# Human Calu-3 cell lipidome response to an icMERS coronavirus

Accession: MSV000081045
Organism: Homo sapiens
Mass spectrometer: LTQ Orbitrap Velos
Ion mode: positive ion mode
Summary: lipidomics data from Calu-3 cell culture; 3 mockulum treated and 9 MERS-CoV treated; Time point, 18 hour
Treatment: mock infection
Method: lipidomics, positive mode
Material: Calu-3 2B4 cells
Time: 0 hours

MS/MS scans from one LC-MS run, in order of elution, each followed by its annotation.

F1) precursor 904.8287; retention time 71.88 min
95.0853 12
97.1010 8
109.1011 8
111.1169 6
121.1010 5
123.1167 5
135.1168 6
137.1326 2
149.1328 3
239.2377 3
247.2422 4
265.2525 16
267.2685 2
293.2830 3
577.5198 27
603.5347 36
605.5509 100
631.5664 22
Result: Lipid: TG 54:2 (C57H106O6, [M+NH4]+).
Peaks:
631.5664 C41H75O4+
605.5509 C39H73O4+
603.5347 C39H71O4+
577.5198 C37H69O4+
265.2525 C18H33O+
135.1168 C10H15+
123.1167 C9H15+
121.1010 C9H13+
111.1169 C8H15+
109.1011 C8H13+
97.1010 C7H13+
95.0853 C7H11+

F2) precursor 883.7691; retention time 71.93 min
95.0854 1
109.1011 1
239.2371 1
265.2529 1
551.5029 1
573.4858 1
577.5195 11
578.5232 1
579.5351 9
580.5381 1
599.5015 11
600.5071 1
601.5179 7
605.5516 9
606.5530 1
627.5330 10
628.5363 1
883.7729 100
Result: Ion C55H104NaO6+, likely [M+Na]+ of C55H104O6; structure open.
Peaks:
883.7729 precursor
627.5330 C39H72NaO4+
599.5015 C37H68NaO4+
265.2529 C18H33O+
239.2371 C16H31O+
109.1011 C8H13+
95.0854 C7H11+

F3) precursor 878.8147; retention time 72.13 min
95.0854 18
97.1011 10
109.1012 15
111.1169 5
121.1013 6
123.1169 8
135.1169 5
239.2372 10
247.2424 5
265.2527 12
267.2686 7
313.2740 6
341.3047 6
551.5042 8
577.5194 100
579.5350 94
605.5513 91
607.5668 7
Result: triacylglycerol; TG 52:1; C55H104O6; [M+NH4]+. Only the total of carbons and double bonds is known.
Peaks:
607.5668 C39H75O4+
605.5513 C39H73O4+
579.5350 C37H71O4+
577.5194 C37H69O4+
551.5042 C35H67O4+
341.3047 C21H41O3+
313.2740 C19H37O3+
267.2686 C18H35O+
265.2527 C18H33O+
247.2424 C18H31+
239.2372 C16H31O+
135.1169 C10H15+
123.1169 C9H15+
121.1013 C9H13+
111.1169 C8H15+
109.1012 C8H13+
97.1011 C7H13+
95.0854 C7H11+

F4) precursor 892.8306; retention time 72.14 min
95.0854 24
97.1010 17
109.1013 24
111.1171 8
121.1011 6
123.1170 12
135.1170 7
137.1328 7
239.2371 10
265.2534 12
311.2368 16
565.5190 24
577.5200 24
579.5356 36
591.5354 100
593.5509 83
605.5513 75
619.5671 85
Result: Lipid: TG 53:1 (C56H106O6, [M+NH4]+).
Peaks:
619.5671 C40H75O4+
605.5513 C39H73O4+
593.5509 C38H73O4+
591.5354 C38H71O4+
579.5356 C37H71O4+
577.5200 C37H69O4+
565.5190 C36H69O4+
311.2368 C22H31O+
265.2534 C18H33O+
239.2371 C16H31O+
137.1328 C10H17+
135.1170 C10H15+
123.1170 C9H15+
121.1011 C9H13+
111.1171 C8H15+
109.1013 C8H13+
97.1010 C7H13+
95.0854 C7H11+

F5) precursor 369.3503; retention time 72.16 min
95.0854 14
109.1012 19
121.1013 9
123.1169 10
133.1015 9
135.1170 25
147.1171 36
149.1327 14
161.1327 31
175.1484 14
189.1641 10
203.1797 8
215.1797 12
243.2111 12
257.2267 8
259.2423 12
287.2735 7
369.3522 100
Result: Ion formula C27H45+; adduct and structure open.
Peaks:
369.3522 precursor
287.2735 C21H35+ (C6H10 lost)
259.2423 C19H31+ (C8H14 lost)
257.2267 C19H29+ (C8H16 lost)
243.2111 C18H27+ (C9H18 lost)
215.1797 C16H23+ (C11H22 lost)
203.1797 C15H23+ (C12H22 lost)
189.1641 C14H21+ (C13H24 lost)
175.1484 C13H19+ (C14H26 lost)
161.1327 C12H17+
149.1327 C11H17+
147.1171 C11H15+
135.1170 C10H15+
133.1015 C10H13+
123.1169 C9H15+
121.1013 C9H13+
109.1012 C8H13+
95.0854 C7H11+

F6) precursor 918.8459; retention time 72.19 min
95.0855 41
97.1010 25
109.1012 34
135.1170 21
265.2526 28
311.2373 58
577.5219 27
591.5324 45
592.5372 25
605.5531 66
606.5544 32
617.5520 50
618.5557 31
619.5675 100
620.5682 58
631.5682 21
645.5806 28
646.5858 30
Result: Level 3: TG 55:2 | C58H108O6 | [M+NH4]+.
Peaks:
645.5806 C42H77O4+
631.5682 C41H75O4+
619.5675 C40H75O4+
618.5557 C40H74O4+•
617.5520 C40H73O4+
605.5531 C39H73O4+
591.5324 C38H71O4+
577.5219 C37H69O4+
311.2373 C22H31O+
265.2526 C18H33O+
135.1170 C10H15+
109.1012 C8H13+
97.1010 C7H13+
95.0855 C7H11+

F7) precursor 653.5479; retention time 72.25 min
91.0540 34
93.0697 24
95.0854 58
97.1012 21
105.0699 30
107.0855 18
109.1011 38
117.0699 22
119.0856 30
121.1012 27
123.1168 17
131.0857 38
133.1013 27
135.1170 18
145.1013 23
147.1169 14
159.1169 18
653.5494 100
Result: Ion formula C43H73O4+; adduct and structure open. Likely class: Glycerolipids.
Peaks:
653.5494 precursor
159.1169 C12H15+
147.1169 C11H15+
145.1013 C11H13+
135.1170 C10H15+
133.1013 C10H13+
131.0857 C10H11+
123.1168 C9H15+
121.1012 C9H13+
119.0856 C9H11+
117.0699 C9H9+
109.1011 C8H13+
107.0855 C8H11+
105.0699 C8H9+
97.1012 C7H13+
95.0854 C7H11+
93.0697 C7H9+
91.0540 C7H7+

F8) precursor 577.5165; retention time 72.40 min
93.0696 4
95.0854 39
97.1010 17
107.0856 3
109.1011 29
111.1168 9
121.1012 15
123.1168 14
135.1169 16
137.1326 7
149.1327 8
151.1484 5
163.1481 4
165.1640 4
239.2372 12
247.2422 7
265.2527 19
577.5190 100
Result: Ion formula C37H69O4+; adduct and structure open. Likely class: Glycerolipids.
Peaks:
577.5190 precursor
265.2527 C18H33O+
247.2422 C18H31+
239.2372 C16H31O+
165.1640 C12H21+
163.1481 C12H19+
151.1484 C11H19+
149.1327 C11H17+
137.1326 C10H17+
135.1169 C10H15+
123.1168 C9H15+
121.1012 C9H13+
111.1168 C8H15+
109.1011 C8H13+
107.0856 C8H11+
97.1010 C7H13+
95.0854 C7H11+
93.0696 C7H9+

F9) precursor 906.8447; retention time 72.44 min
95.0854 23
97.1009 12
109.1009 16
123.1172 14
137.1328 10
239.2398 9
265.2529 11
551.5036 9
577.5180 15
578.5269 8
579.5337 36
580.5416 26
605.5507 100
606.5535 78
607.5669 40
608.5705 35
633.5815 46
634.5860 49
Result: [M+NH4]+ of TG 54:1, C57H108O6 (rule-based lipid annotation). Sum composition; the individual chains are not resolved.
Peaks:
633.5815 C41H77O4+
607.5669 C39H75O4+
605.5507 C39H73O4+
579.5337 C37H71O4+
577.5180 C37H69O4+
551.5036 C35H67O4+
265.2529 C18H33O+
137.1328 C10H17+
123.1172 C9H15+
109.1009 C8H13+
97.1009 C7H13+
95.0854 C7H11+

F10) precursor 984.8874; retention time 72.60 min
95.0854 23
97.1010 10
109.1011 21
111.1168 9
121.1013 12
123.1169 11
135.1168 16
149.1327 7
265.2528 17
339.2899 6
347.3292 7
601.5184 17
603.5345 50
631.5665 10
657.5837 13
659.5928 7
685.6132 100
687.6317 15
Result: Level 3: TG 60:4 | C63H114O6 | [M+NH4]+.
Peaks:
687.6317 C45H83O4+
685.6132 C45H81O4+
657.5837 C43H77O4+
631.5665 C41H75O4+
603.5345 C39H71O4+
601.5184 C39H69O4+
347.3292 C24H43O+
339.2899 C21H39O3+
265.2528 C18H33O+
149.1327 C11H17+
135.1168 C10H15+
123.1169 C9H15+
121.1013 C9H13+
111.1168 C8H15+
109.1011 C8H13+
97.1010 C7H13+
95.0854 C7H11+

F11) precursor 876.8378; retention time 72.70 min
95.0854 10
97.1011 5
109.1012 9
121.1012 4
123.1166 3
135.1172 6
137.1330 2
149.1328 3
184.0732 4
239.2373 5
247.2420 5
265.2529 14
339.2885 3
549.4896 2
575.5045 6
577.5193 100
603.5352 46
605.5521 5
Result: Best formula C56H106O5 as [M+NH4]+; not identified further.
Peaks:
605.5521 C39H73O4+
577.5193 C37H69O4+
265.2529 C18H33O+
247.2420 C18H31+
239.2373 C16H31O+
135.1172 C10H15+
121.1012 C9H13+
109.1012 C8H13+
97.1011 C7H13+
95.0854 C7H11+

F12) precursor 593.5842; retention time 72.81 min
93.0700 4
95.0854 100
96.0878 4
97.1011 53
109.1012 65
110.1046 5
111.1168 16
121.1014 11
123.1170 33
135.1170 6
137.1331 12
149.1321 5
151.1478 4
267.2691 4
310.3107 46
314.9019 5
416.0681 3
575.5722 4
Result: C39H77O3+ fits the precursor and fragments; [M+H]+ of C39H76O3. Structure not assigned.
Peaks:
149.1321 C11H17+
137.1331 C10H17+
135.1170 C10H15+
123.1170 C9H15+
121.1014 C9H13+
111.1168 C8H15+
109.1012 C8H13+
97.1011 C7H13+
95.0854 C7H11+
93.0700 C7H9+

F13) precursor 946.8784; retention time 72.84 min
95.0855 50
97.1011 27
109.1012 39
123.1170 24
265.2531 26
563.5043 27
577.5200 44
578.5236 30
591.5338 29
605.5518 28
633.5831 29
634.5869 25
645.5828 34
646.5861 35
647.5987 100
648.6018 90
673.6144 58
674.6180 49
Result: triacylglycerol; TG 57:2; C60H112O6; [M+NH4]+. Sum composition; the individual chains are not resolved.
Peaks:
674.6180 C44H82O4+•
673.6144 C44H81O4+
647.5987 C42H79O4+
645.5828 C42H77O4+
633.5831 C41H77O4+
605.5518 C39H73O4+
591.5338 C38H71O4+
577.5200 C37H69O4+
563.5043 C36H67O4+
265.2531 C18H33O+
123.1170 C9H15+
109.1012 C8H13+
97.1011 C7H13+
95.0855 C7H11+

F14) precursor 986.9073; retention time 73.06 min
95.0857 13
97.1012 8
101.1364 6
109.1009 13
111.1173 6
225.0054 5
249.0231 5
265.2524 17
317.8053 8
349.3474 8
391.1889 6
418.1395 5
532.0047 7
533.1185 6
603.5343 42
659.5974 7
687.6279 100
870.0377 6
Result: Lipid: TG 60:3 (C63H116O6, [M+NH4]+). Sum composition; the individual chains are not resolved.
Peaks:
687.6279 C45H83O4+
659.5974 C43H79O4+
603.5343 C39H71O4+
349.3474 C24H45O+
265.2524 C18H33O+
111.1173 C8H15+
109.1009 C8H13+
97.1012 C7H13+
95.0857 C7H11+

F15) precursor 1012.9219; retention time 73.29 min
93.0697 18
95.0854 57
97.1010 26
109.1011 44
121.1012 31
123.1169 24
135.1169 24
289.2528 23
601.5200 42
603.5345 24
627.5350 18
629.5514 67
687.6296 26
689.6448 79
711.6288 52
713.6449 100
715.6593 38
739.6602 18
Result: Lipid: TG 62:4 (C65H118O6, [M+NH4]+). Only the total of carbons and double bonds is known.
Peaks:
739.6602 C49H87O4+
715.6593 C47H87O4+
713.6449 C47H85O4+
711.6288 C47H83O4+
689.6448 C45H85O4+
687.6296 C45H83O4+
629.5514 C41H73O4+
627.5350 C41H71O4+
603.5345 C39H71O4+
601.5200 C39H69O4+
289.2528 C20H33O+
135.1169 C10H15+
123.1169 C9H15+
121.1012 C9H13+
109.1011 C8H13+
97.1010 C7H13+
95.0854 C7H11+
93.0697 C7H9+

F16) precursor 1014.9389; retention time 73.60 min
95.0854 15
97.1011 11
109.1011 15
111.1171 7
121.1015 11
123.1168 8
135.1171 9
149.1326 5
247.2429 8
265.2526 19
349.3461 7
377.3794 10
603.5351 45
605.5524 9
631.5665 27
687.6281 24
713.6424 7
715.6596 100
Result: [M+NH4]+ of TG 62:3, C65H120O6 (rule-based lipid annotation).
Peaks:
715.6596 C47H87O4+
713.6424 C47H85O4+
687.6281 C45H83O4+
631.5665 C41H75O4+
605.5524 C39H73O4+
603.5351 C39H71O4+
377.3794 C26H49O+
349.3461 C24H45O+
265.2526 C18H33O+
247.2429 C18H31+
149.1326 C11H17+
135.1171 C10H15+
123.1168 C9H15+
121.1015 C9H13+
111.1171 C8H15+
109.1011 C8H13+
97.1011 C7H13+
95.0854 C7H11+

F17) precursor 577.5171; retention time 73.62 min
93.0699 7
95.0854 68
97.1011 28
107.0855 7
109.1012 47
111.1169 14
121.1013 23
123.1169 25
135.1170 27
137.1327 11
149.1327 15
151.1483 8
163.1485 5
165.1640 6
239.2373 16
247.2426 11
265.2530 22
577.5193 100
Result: Ion formula C37H69O4+; adduct and structure open.
Peaks:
577.5193 precursor
265.2530 C18H33O+
247.2426 C18H31+
239.2373 C16H31O+
165.1640 C12H21+
163.1485 C12H19+
151.1483 C11H19+
149.1327 C11H17+
137.1327 C10H17+
135.1170 C10H15+
123.1169 C9H15+
121.1013 C9H13+
111.1169 C8H15+
109.1012 C8H13+
107.0855 C8H11+
97.1011 C7H13+
95.0854 C7H11+
93.0699 C7H9+

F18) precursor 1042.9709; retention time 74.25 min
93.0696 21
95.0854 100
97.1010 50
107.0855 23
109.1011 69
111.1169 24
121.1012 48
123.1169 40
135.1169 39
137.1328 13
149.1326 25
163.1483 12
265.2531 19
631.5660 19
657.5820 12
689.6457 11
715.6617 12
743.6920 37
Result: Best ion formula, uncertain: C67H128NO6+.
Peaks:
743.6920 C49H91O4+
715.6617 C47H87O4+
689.6457 C45H85O4+
657.5820 C43H77O4+
631.5660 C41H75O4+
265.2531 C18H33O+
163.1483 C12H19+
149.1326 C11H17+
137.1328 C10H17+
135.1169 C10H15+
123.1169 C9H15+
121.1012 C9H13+
111.1169 C8H15+
109.1011 C8H13+
107.0855 C8H11+
97.1010 C7H13+
95.0854 C7H11+
93.0696 C7H9+

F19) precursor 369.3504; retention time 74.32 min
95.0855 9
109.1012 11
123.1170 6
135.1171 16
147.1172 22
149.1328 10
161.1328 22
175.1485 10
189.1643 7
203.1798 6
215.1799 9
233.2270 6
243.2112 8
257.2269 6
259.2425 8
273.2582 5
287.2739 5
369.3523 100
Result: Ion formula C27H45+; adduct and structure open.
Peaks:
369.3523 precursor
287.2739 C21H35+ (C6H10 lost)
273.2582 C20H33+ (C7H12 lost)
259.2425 C19H31+ (C8H14 lost)
257.2269 C19H29+ (C8H16 lost)
243.2112 C18H27+ (C9H18 lost)
233.2270 C17H29+ (C10H16 lost)
215.1799 C16H23+ (C11H22 lost)
203.1798 C15H23+ (C12H22 lost)
189.1643 C14H21+ (C13H24 lost)
175.1485 C13H19+ (C14H26 lost)
161.1328 C12H17+
149.1328 C11H17+
147.1172 C11H15+
135.1171 C10H15+
123.1170 C9H15+
109.1012 C8H13+
95.0855 C7H11+

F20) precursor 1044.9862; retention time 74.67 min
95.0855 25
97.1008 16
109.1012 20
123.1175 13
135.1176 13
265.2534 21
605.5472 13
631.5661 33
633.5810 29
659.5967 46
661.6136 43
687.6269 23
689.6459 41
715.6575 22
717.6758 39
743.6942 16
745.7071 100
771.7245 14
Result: Best ion formula, uncertain: C67H130NO6+.
Peaks:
771.7245 C51H95O4+
745.7071 C49H93O4+
743.6942 C49H91O4+
717.6758 C47H89O4+
715.6575 C47H87O4+
689.6459 C45H85O4+
687.6269 C45H83O4+
661.6136 C43H81O4+
659.5967 C43H79O4+
633.5810 C41H77O4+
631.5661 C41H75O4+
265.2534 C18H33O+
135.1176 C10H15+
123.1175 C9H15+
109.1012 C8H13+
97.1008 C7H13+
95.0855 C7H11+

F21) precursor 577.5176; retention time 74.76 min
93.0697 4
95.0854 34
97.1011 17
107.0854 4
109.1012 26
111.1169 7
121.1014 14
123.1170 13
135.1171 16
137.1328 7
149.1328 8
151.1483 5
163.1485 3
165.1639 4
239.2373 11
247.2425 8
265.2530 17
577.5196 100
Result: Ion formula C37H69O4+; adduct and structure open. Likely class: Glycerolipids.
Peaks:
577.5196 precursor
265.2530 C18H33O+
247.2425 C18H31+
239.2373 C16H31O+
165.1639 C12H21+
163.1485 C12H19+
151.1483 C11H19+
149.1328 C11H17+
137.1328 C10H17+
135.1171 C10H15+
123.1170 C9H15+
121.1014 C9H13+
111.1169 C8H15+
109.1012 C8H13+
107.0854 C8H11+
97.1011 C7H13+
95.0854 C7H11+
93.0697 C7H9+

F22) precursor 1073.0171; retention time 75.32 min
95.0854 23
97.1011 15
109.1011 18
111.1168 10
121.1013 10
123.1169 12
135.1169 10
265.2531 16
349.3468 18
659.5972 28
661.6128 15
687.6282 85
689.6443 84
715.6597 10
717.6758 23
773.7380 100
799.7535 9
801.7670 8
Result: Best ion formula, uncertain: C69H134NO6+.
Peaks:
801.7670 C53H101O4+
799.7535 C53H99O4+
773.7380 C51H97O4+
717.6758 C47H89O4+
715.6597 C47H87O4+
689.6443 C45H85O4+
687.6282 C45H83O4+
661.6128 C43H81O4+
659.5972 C43H79O4+
349.3468 C24H45O+
265.2531 C18H33O+
135.1169 C10H15+
123.1169 C9H15+
121.1013 C9H13+
111.1168 C8H15+
109.1011 C8H13+
97.1011 C7H13+
95.0854 C7H11+

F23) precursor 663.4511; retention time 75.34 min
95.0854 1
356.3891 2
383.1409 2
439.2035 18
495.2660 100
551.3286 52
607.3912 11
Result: Putatively Tris(2,4-di-tert-butylphenyl)phosphate (C42H63O4P, [M+H]+): CC(C)(C)c1ccc(OP(=O)(Oc2ccc(C(C)(C)C)cc2C(C)(C)C)Oc2ccc(C(C)(C)C)cc2C(C)(C)C)c(C(C)(C)C)c1.
Peaks:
607.3912 C38H56O4P+ (C4H8 lost)
551.3286 C34H48O4P+ (C8H16 lost)
495.2660 C30H40O4P+ (C12H24 lost)
439.2035 C26H32O4P+
383.1409 C22H24O4P+

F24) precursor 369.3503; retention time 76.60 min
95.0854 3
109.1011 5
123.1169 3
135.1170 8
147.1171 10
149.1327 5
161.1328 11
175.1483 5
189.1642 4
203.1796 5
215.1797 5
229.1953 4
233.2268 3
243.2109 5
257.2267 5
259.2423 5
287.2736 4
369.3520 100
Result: Ion formula C27H45+; adduct and structure open.
Peaks:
369.3520 precursor
287.2736 C21H35+ (C6H10 lost)
259.2423 C19H31+ (C8H14 lost)
257.2267 C19H29+ (C8H16 lost)
243.2109 C18H27+ (C9H18 lost)
233.2268 C17H29+ (C10H16 lost)
229.1953 C17H25+ (C10H20 lost)
215.1797 C16H23+ (C11H22 lost)
203.1796 C15H23+ (C12H22 lost)
189.1642 C14H21+ (C13H24 lost)
175.1483 C13H19+ (C14H26 lost)
161.1328 C12H17+
149.1327 C11H17+
147.1171 C11H15+
135.1170 C10H15+
123.1169 C9H15+
109.1011 C8H13+
95.0854 C7H11+

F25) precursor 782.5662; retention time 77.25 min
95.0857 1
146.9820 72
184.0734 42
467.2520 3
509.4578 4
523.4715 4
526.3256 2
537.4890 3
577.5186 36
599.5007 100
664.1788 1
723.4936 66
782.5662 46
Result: Lipid PC 34:1 (C42H82NO8P, [M+Na]+); chains and positions are not fixed.
Peaks:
782.5662 precursor
723.4936 C39H73NaO8P+ (C3H9N lost)
146.9820 C2H5NaO4P+

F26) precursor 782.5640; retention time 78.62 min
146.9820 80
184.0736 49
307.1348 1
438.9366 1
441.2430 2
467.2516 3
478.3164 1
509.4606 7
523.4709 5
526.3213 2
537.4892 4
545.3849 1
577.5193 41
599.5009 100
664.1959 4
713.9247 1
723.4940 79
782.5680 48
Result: Lipid PC 34:1 (C42H82NO8P, [M+Na]+); chains and positions are not fixed.
Peaks:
782.5680 precursor
723.4940 C39H73NaO8P+ (C3H9N lost)
146.9820 C2H5NaO4P+

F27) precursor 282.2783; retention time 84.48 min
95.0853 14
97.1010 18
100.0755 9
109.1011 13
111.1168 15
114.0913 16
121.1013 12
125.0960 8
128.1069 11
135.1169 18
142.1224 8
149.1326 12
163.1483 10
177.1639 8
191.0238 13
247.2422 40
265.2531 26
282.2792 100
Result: C18H35NO, seen as [M+H]+: FA 18:1 amide.
Peaks:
282.2792 precursor
265.2531 C18H33O+ (NH3 lost)
247.2422 C18H31+ (H2O + NH3 lost)
149.1326 C11H17+ (C7H19NO lost)
142.1224 C8H16NO+ (C10H20 lost)
135.1169 C10H15+ (C8H21NO lost)
128.1069 C7H14NO+ (C11H22 lost)
125.0960 C8H13O+ (C10H23N lost)
121.1013 C9H13+ (C9H23NO lost)
114.0913 C6H12NO+ (C12H24 lost)
111.1168 C8H15+ (C10H21NO lost)
109.1011 C8H13+ (C10H23NO lost)
100.0755 C5H10NO+ (C13H26 lost)
97.1010 C7H13+ (C11H23NO lost)
95.0853 C7H11+ (C11H25NO lost)

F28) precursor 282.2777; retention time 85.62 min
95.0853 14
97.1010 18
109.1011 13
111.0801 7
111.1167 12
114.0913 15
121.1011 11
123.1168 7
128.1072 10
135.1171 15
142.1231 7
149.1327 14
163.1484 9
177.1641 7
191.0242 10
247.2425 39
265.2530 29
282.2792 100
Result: Lipid FA 18:1 amide (C18H35NO, [M+H]+), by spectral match.
Peaks:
282.2792 precursor
265.2530 C18H33O+ (NH3 lost)
247.2425 C18H31+ (H2O + NH3 lost)
149.1327 C11H17+ (C7H19NO lost)
142.1231 C8H16NO+ (C10H20 lost)
135.1171 C10H15+ (C8H21NO lost)
128.1072 C7H14NO+ (C11H22 lost)
123.1168 C9H15+ (C9H21NO lost)
121.1011 C9H13+ (C9H23NO lost)
114.0913 C6H12NO+ (C12H24 lost)
111.1167 C8H15+ (C10H21NO lost)
111.0801 C7H11O+ (C11H25N lost)
109.1011 C8H13+ (C10H23NO lost)
97.1010 C7H13+ (C11H23NO lost)
95.0853 C7H11+ (C11H25NO lost)
